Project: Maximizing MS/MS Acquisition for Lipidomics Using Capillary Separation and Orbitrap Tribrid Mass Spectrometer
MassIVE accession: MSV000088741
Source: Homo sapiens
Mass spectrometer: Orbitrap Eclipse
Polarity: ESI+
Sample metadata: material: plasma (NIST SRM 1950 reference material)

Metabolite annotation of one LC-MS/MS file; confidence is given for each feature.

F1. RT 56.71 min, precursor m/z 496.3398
{86.0964, 5}(C5H12N+)  {104.1068, 65}(C5H14NO+)  {184.0731, 100}(C5H15NO4P+)  {478.3312, 3}  {496.3411, 11}(precursor)
What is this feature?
[M+H]+ of LPC 16:0, C24H50NO7P (rule-based lipid annotation). The spectrum gives chain length, not branching or attachment site.

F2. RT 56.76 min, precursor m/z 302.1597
{55.0178, 7}(C3H3O+)  {57.0699, 6}(C4H9+)  {76.9962, 5}  {91.8894, 6}  {96.0231, 4}  {99.0438, 100}(C5H7O2+)  {102.0911, 14}  {178.0211, 5}  {213.1129, 9}
Best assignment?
Ion C14H24NO6+, likely [M+NH4]+ of C14H20O6; structure open.

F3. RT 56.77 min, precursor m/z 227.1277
{55.0178, 12}(C3H3O+)  {55.0542, 100}(C4H7+)  {69.0700, 5}(C5H9+)  {73.0283, 22}(C3H5O2+)  {81.0698, 2}  {83.0854, 53}(C6H11+)  {84.9596, 3}  {95.0603, 5}  {95.0851, 3}  {100.1119, 4}
Identity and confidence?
Ion C12H19O4+, likely [M+H]+ of C12H18O4; structure open.
Ranked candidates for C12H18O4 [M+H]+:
- 1,6-Bis(acryloyloxy)hexane, C=CC(=O)OCCCCCCOC(=O)C=C 49%
- (3-methyl-5-prop-2-enoyloxypentyl) prop-2-enoate, C=CC(=O)OCCC(C)CCOC(=O)C=C 7%
- 2-prop-2-enoyloxyhexyl prop-2-enoate, C=CC(=O)OCC(CCCC)OC(=O)C=C 4%
- 5-prop-2-enoyloxyhexyl prop-2-enoate, C=CC(=O)OCCCCC(C)OC(=O)C=C 4%
- not listed 36%

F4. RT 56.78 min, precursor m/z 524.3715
{104.1066, 60}(C5H14NO+)  {184.0727, 100}(C5H15NO4P+)  {239.1956, 6}  {253.2197, 7}  {279.8313, 7}  {289.9972, 6}  {299.2563, 6}(C18H35O3+)  {524.3704, 13}(precursor)
Annotation?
Lipid: LPC 18:0 (C26H54NO7P, [M+H]+). The spectrum gives chain length, not branching or attachment site.

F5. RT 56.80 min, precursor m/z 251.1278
{57.0335, 6}(C3H5O+)  {57.0697, 5}(C4H9+)  {59.0489, 100}(C3H7O+)  {63.0942, 3}  {81.0693, 4}  {95.0487, 11}(C6H7O+)  {98.9837, 32}  {116.8772, 9}  {120.0565, 8}  {125.0953, 3}  {149.0226, 22}(C8H5O3+)  {228.0726, 4}
Identity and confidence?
Ion C14H19O4+, likely [M+H]+ of C14H18O4; structure open.
Ranked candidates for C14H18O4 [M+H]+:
- Dipropyl phthalate, CCCOC(=O)c1ccccc1C(=O)OCCC 28%
- CC1COC(c2ccc(C3OCC(C)O3)cc2)O1 6%
- ethyl 2-(4-acetylphenoxy)-2-methylpropanoate, CCOC(=O)C(C)(C)Oc1ccc(C(C)=O)cc1 3%
- CC(C)(O)C(=O)c1ccc(C(=O)C(C)(C)O)cc1 3%
- not listed 60%

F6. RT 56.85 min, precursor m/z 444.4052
{57.0699, 5}(C4H9+)  {71.0855, 14}(C5H11+)  {121.1009, 8}(C9H13+)  {139.1116, 21}(C9H15O+)  {167.1066, 2}  {185.1169, 73}(C10H17O3+)  {203.1056, 2}  {203.1274, 100}(C10H19O4+)  {221.0848, 3}  {222.0834, 2}  {239.0942, 3}  {240.0951, 2}  {315.2525, 2}
Annotation?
The ion is C26H54NO4+. Likely class: Fatty Acyls.

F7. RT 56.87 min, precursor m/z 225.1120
{55.0176, 100}(C3H3O+)  {79.0538, 13}(C6H7+)  {81.0695, 37}(C6H9+)  {105.0329, 21}(C7H5O+)
Annotation?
The ion is C12H17O4+.

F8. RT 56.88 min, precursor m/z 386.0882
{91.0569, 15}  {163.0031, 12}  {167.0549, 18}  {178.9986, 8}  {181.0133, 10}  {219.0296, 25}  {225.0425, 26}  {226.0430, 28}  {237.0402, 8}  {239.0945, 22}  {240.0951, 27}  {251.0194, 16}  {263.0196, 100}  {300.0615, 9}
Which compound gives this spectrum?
Not annotated.

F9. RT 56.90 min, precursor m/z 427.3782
{57.0696, 5}(C4H9+)  {71.0853, 11}(C5H11+)  {72.0885, 3}  {81.0696, 3}  {121.1008, 10}(C9H13+)  {122.1043, 4}  {139.1114, 24}(C9H15O+)  {140.1148, 16}  {149.0960, 2}  {157.1217, 3}  {203.1275, 100}(C10H19O4+)  {203.1494, 3}  {204.1309, 57}
What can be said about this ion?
Ion C26H51O4+, likely [M+H]+ of C26H50O4; structure open. Likely class: Fatty Acyls.
Ranked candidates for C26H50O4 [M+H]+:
- bis (2ethylhexyl) sebacate, CCCCC(CC)COC(=O)CCCCCCCCC(=O)OCC(CC)CCCC 30%
- Dioctyl sebacate, CCCCCCCCOC(=O)CCCCCCCCC(=O)OCCCCCCCC 18%
- bis(6-methylheptyl) decanedioate, CC(C)CCCCCOC(=O)CCCCCCCCC(=O)OCCCCCC(C)C 5%
- bis(2-ethylhexyl) 2-ethyloctanedioate, CCCCC(CC)COC(=O)CCCCCC(CC)C(=O)OCC(CC)CCCC 4%
- not listed 43%

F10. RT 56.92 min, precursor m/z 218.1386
{45.0335, 6}(C2H5O+)  {59.0489, 4}(C3H7O+)  {83.0490, 4}  {84.0521, 4}  {100.0752, 100}(C5H10NO+)  {111.0438, 5}(C6H7O2+)  {112.0477, 5}  {113.9646, 2}  {156.0729, 8}  {161.9848, 3}  {174.0838, 3}
What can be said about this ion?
The ion is C10H20NO4+.

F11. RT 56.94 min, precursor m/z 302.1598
{55.0179, 5}(C3H3O+)  {58.9589, 3}  {99.0437, 100}(C5H7O2+)  {102.0909, 4}  {141.0907, 6}(C8H13O2+)  {211.1298, 3}  {213.1116, 12}(C11H17O4+)
Annotation?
The ion is C14H24NO6+.

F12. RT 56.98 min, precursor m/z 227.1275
{55.0176, 10}(C3H3O+)  {55.0540, 100}(C4H7+)  {57.0698, 3}  {69.0697, 4}  {73.0281, 25}(C3H5O2+)  {81.0697, 4}  {83.0851, 55}(C6H11+)  {84.9595, 5}  {95.0601, 4}  {100.1118, 4}
Which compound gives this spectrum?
Ion C12H19O4+, likely [M+H]+ of C12H18O4; structure open.
Ranked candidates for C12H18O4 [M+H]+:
- 1,6-Bis(acryloyloxy)hexane, C=CC(=O)OCCCCCCOC(=O)C=C 49%
- (3-methyl-5-prop-2-enoyloxypentyl) prop-2-enoate, C=CC(=O)OCCC(C)CCOC(=O)C=C 7%
- 2-prop-2-enoyloxyhexyl prop-2-enoate, C=CC(=O)OCC(CCCC)OC(=O)C=C 4%
- 5-prop-2-enoyloxyhexyl prop-2-enoate, C=CC(=O)OCCCCC(C)OC(=O)C=C 4%
- not listed 36%

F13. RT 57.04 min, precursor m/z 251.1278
{57.0333, 6}(C3H5O+)  {57.0699, 4}  {59.0490, 100}(C3H7O+)  {64.0405, 3}  {84.9597, 4}  {95.0489, 8}(C6H7O+)  {98.9839, 34}  {116.8778, 5}  {120.0566, 9}  {149.0228, 16}(C8H5O3+)  {153.0695, 7}(C12H9+)  {228.0707, 3}
Annotation?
Ion C14H19O4+, likely [M+H]+ of C14H18O4; structure open.
Ranked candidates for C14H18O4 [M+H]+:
- Dipropyl phthalate, CCCOC(=O)c1ccccc1C(=O)OCCC 28%
- CC1COC(c2ccc(C3OCC(C)O3)cc2)O1 6%
- ethyl 2-(4-acetylphenoxy)-2-methylpropanoate, CCOC(=O)C(C)(C)Oc1ccc(C(C)=O)cc1 3%
- CC(C)(O)C(=O)c1ccc(C(=O)C(C)(C)O)cc1 3%
- not listed 60%

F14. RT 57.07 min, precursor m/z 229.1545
{55.0543, 9}(C4H7+)  {67.0540, 5}(C5H7+)  {69.0697, 21}(C5H9+)  {83.0854, 9}(C6H11+)  {88.0755, 13}(C4H10NO+)  {95.0854, 9}(C7H11+)  {100.0752, 100}(C5H10NO+)  {101.0597, 5}(C5H9O2+)  {105.0328, 6}(C7H5O+)  {108.0441, 11}(C6H6NO+)  {114.0909, 11}(C6H12NO+)  {115.0753, 9}(C6H11O2+)  {151.0387, 8}  {229.1546, 7}(precursor)
What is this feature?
Ion formula probably C11H21N2O3+.

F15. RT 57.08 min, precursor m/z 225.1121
{55.0177, 100}(C3H3O+)  {57.0696, 2}  {79.0540, 15}(C6H7+)  {81.0697, 39}(C6H9+)  {105.0332, 21}(C7H5O+)
Identity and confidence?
The ion is C12H17O4+.

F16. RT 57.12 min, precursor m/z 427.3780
{57.0697, 5}(C4H9+)  {71.0853, 14}(C5H11+)  {72.0886, 3}  {81.0697, 4}(C6H9+)  {121.1007, 9}(C9H13+)  {122.1043, 5}  {139.1114, 24}(C9H15O+)  {140.1148, 13}  {149.0965, 2}  {157.1225, 2}  {203.1276, 100}(C10H19O4+)  {204.1310, 56}  {204.1518, 4}
What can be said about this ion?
Ion C26H51O4+, likely [M+H]+ of C26H50O4; structure open. Likely class: Fatty Acyls.
Ranked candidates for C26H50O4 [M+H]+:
- bis (2ethylhexyl) sebacate, CCCCC(CC)COC(=O)CCCCCCCCC(=O)OCC(CC)CCCC 30%
- Dioctyl sebacate, CCCCCCCCOC(=O)CCCCCCCCC(=O)OCCCCCCCC 18%
- bis(6-methylheptyl) decanedioate, CC(C)CCCCCOC(=O)CCCCCCCCC(=O)OCCCCCC(C)C 5%
- bis(2-ethylhexyl) 2-ethyloctanedioate, CCCCC(CC)COC(=O)CCCCCC(CC)C(=O)OCC(CC)CCCC 4%
- not listed 43%

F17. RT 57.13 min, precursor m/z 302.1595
{55.0177, 9}(C3H3O+)  {69.0401, 5}  {99.0436, 100}(C5H7O2+)  {101.9882, 4}  {213.1116, 7}(C11H17O4+)  {244.2528, 5}
What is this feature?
Ion C14H24NO6+, likely [M+NH4]+ of C14H20O6; structure open.

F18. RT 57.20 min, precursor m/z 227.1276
{55.0178, 12}(C3H3O+)  {55.0542, 100}(C4H7+)  {73.0283, 25}(C3H5O2+)  {81.0697, 2}  {83.0854, 50}(C6H11+)  {84.9597, 4}
What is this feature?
Ion C12H19O4+, likely [M+H]+ of C12H18O4; structure open.
Ranked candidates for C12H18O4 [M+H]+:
- 1,6-Bis(acryloyloxy)hexane, C=CC(=O)OCCCCCCOC(=O)C=C 49%
- (3-methyl-5-prop-2-enoyloxypentyl) prop-2-enoate, C=CC(=O)OCCC(C)CCOC(=O)C=C 7%
- 2-prop-2-enoyloxyhexyl prop-2-enoate, C=CC(=O)OCC(CCCC)OC(=O)C=C 4%
- 5-prop-2-enoyloxyhexyl prop-2-enoate, C=CC(=O)OCCCCC(C)OC(=O)C=C 4%
- not listed 36%

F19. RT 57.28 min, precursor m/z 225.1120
{55.0177, 100}(C3H3O+)  {57.0697, 3}  {79.0540, 14}(C6H7+)  {81.0697, 41}(C6H9+)  {95.0852, 2}  {105.0331, 38}(C7H5O+)  {147.0436, 4}(C9H7O2+)
Best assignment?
The ion is C12H17O4+.

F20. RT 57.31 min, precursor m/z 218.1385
{45.0336, 7}(C2H5O+)  {48.0275, 2}  {83.0487, 5}(C5H7O+)  {84.0523, 6}  {100.0755, 100}(C5H10NO+)  {101.0595, 4}  {111.0436, 8}(C6H7O2+)  {112.0470, 9}  {156.0736, 9}  {156.8039, 3}  {174.0842, 5}
What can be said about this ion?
The ion is C10H20NO4+.

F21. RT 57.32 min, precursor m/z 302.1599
{51.0670, 4}  {55.0178, 10}(C3H3O+)  {57.0700, 4}(C4H9+)  {99.0439, 100}(C5H7O2+)  {213.1123, 9}(C11H17O4+)
What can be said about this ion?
Ion C14H24NO6+, likely [M+NH4]+ of C14H20O6; structure open.

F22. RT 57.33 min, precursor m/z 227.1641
{55.0177, 10}(C3H3O+)  {55.0541, 100}(C4H7+)  {57.0697, 2}  {69.0698, 2}  {73.0282, 27}(C3H5O2+)  {79.0543, 2}  {83.0852, 52}(C6H11+)  {84.9596, 7}  {95.0595, 2}  {95.0856, 3}  {100.1121, 2}  {107.0488, 2}  {109.1012, 3}
Best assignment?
The ion is C13H23O3+.

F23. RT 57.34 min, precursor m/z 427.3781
{57.0698, 6}(C4H9+)  {71.0853, 12}(C5H11+)  {72.0887, 2}  {81.0696, 3}  {121.1010, 10}(C9H13+)  {122.1043, 5}  {139.1115, 23}(C9H15O+)  {140.1148, 13}  {150.0998, 3}  {203.1276, 100}(C10H19O4+)  {203.1495, 3}  {204.1093, 3}  {204.1309, 59}
Best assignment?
Ion C26H51O4+, likely [M+H]+ of C26H50O4; structure open. Likely class: Fatty Acyls.
Ranked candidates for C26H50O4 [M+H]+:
- bis (2ethylhexyl) sebacate, CCCCC(CC)COC(=O)CCCCCCCCC(=O)OCC(CC)CCCC 30%
- Dioctyl sebacate, CCCCCCCCOC(=O)CCCCCCCCC(=O)OCCCCCCCC 18%
- bis(6-methylheptyl) decanedioate, CC(C)CCCCCOC(=O)CCCCCCCCC(=O)OCCCCCC(C)C 5%
- bis(2-ethylhexyl) 2-ethyloctanedioate, CCCCC(CC)COC(=O)CCCCCC(CC)C(=O)OCC(CC)CCCC 4%
- not listed 43%

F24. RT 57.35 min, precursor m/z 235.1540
{57.0696, 100}(C4H9+)  {81.0698, 4}  {101.0593, 8}(C5H9O2+)  {109.1011, 3}  {123.0432, 7}(C7H7O2+)  {179.1060, 51}
What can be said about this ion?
Ion C11H23O5+, likely [M+H]+ of C11H22O5; structure open.

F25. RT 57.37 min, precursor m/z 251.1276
{57.0334, 8}(C3H5O+)  {59.0489, 100}(C3H7O+)  {65.8954, 4}  {84.9591, 4}  {95.0490, 8}(C6H7O+)  {95.0852, 3}  {98.9837, 34}  {116.0636, 3}  {116.8764, 4}  {120.0566, 9}  {126.0733, 3}  {149.0229, 25}(C8H5O3+)  {153.0690, 5}(C12H9+)
What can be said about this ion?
Ion C14H19O4+, likely [M+H]+ of C14H18O4; structure open.
Ranked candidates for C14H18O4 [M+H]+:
- Dipropyl phthalate, CCCOC(=O)c1ccccc1C(=O)OCCC 28%
- CC1COC(c2ccc(C3OCC(C)O3)cc2)O1 6%
- ethyl 2-(4-acetylphenoxy)-2-methylpropanoate, CCOC(=O)C(C)(C)Oc1ccc(C(C)=O)cc1 3%
- CC(C)(O)C(=O)c1ccc(C(=O)C(C)(C)O)cc1 3%
- not listed 60%

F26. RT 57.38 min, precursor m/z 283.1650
{55.0178, 13}(C3H3O+)  {88.0756, 54}(C4H10NO+)  {142.0861, 100}(C7H12NO2+)
Best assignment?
Ion formula probably C14H23N2O4+.

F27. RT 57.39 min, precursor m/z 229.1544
{55.0541, 6}(C4H7+)  {57.0699, 3}  {69.0696, 14}(C5H9+)  {83.0851, 2}  {88.0753, 4}  {97.0646, 2}  {100.0752, 100}(C5H10NO+)  {108.0438, 6}(C6H6NO+)  {114.0908, 8}(C6H12NO+)  {115.0749, 7}(C6H11O2+)  {151.0378, 3}  {229.1547, 5}(precursor)
Best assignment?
Ion formula probably C11H21N2O3+.

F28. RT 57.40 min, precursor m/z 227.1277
{55.0177, 12}(C3H3O+)  {55.0541, 100}(C4H7+)  {73.0282, 27}(C3H5O2+)  {83.0853, 55}(C6H11+)  {84.9596, 6}  {102.9699, 2}
What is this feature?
Ion C12H19O4+, likely [M+H]+ of C12H18O4; structure open.
Ranked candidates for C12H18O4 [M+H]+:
- 1,6-Bis(acryloyloxy)hexane, C=CC(=O)OCCCCCCOC(=O)C=C 49%
- (3-methyl-5-prop-2-enoyloxypentyl) prop-2-enoate, C=CC(=O)OCCC(C)CCOC(=O)C=C 7%
- 2-prop-2-enoyloxyhexyl prop-2-enoate, C=CC(=O)OCC(CCCC)OC(=O)C=C 4%
- 5-prop-2-enoyloxyhexyl prop-2-enoate, C=CC(=O)OCCCCC(C)OC(=O)C=C 4%
- not listed 36%

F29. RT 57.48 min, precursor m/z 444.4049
{57.0697, 6}(C4H9+)  {71.0853, 14}(C5H11+)  {81.0696, 2}  {121.1007, 8}(C9H13+)  {139.1113, 22}(C9H15O+)  {149.0447, 3}  {149.0959, 3}  {157.1220, 3}  {185.1167, 72}(C10H17O3+)  {203.1056, 2}  {203.1273, 100}(C10H19O4+)  {221.0838, 3}  {222.0848, 4}  {240.0958, 3}
Identity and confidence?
The ion is C26H54NO4+. Likely class: Fatty Acyls.

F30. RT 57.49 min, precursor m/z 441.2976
{74.8911, 3}  {98.0603, 4}  {99.0436, 100}(C5H7O2+)  {213.1795, 4}  {352.1138, 20}  {441.2992, 9}(precursor)
Which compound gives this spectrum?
Best structure, with high confidence: Maxacalcitol, C=C1C(=CC=C2CCCC3(C)C2CCC3C(C)OCCC(C)(C)O)CC(O)CC1O (C26H42O4, [M+Na]+).
Ranked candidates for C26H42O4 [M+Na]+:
- Maxacalcitol, C=C1C(=CC=C2CCCC3(C)C2CCC3C(C)OCCC(C)(C)O)CC(O)CC1O 93%
- not listed 7%

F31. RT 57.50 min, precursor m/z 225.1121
{55.0178, 100}(C3H3O+)  {57.0698, 2}  {68.9971, 3}  {69.0696, 2}  {79.0541, 17}(C6H7+)  {81.0697, 36}(C6H9+)  {83.0486, 2}  {95.0489, 2}  {99.0800, 3}  {105.0332, 38}(C7H5O+)  {136.1721, 2}  {147.0437, 4}(C9H7O2+)  {163.8186, 2}
Annotation?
The ion is C12H17O4+.

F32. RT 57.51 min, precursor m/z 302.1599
{55.0177, 11}(C3H3O+)  {76.9780, 6}  {99.0436, 100}(C5H7O2+)  {102.0907, 9}  {138.0121, 6}  {141.0899, 7}(C8H13O2+)  {213.1120, 10}(C11H17O4+)
What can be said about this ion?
Ion C14H24NO6+, likely [M+NH4]+ of C14H20O6; structure open.

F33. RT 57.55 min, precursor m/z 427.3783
{57.0699, 4}  {71.0853, 13}(C5H11+)  {72.0888, 3}  {81.0696, 2}  {97.1012, 3}  {121.1010, 9}(C9H13+)  {122.1047, 4}  {139.1115, 28}(C9H15O+)  {140.1149, 13}  {149.0957, 3}  {185.1193, 2}  {203.1277, 100}(C10H19O4+)  {203.1493, 4}  {204.1309, 58}
Annotation?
Ion C26H51O4+, likely [M+H]+ of C26H50O4; structure open. Likely class: Fatty Acyls.
Ranked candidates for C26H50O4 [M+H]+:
- bis (2ethylhexyl) sebacate, CCCCC(CC)COC(=O)CCCCCCCCC(=O)OCC(CC)CCCC 30%
- Dioctyl sebacate, CCCCCCCCOC(=O)CCCCCCCCC(=O)OCCCCCCCC 18%
- bis(6-methylheptyl) decanedioate, CC(C)CCCCCOC(=O)CCCCCCCCC(=O)OCCCCCC(C)C 5%
- bis(2-ethylhexyl) 2-ethyloctanedioate, CCCCC(CC)COC(=O)CCCCCC(CC)C(=O)OCC(CC)CCCC 4%
- not listed 43%
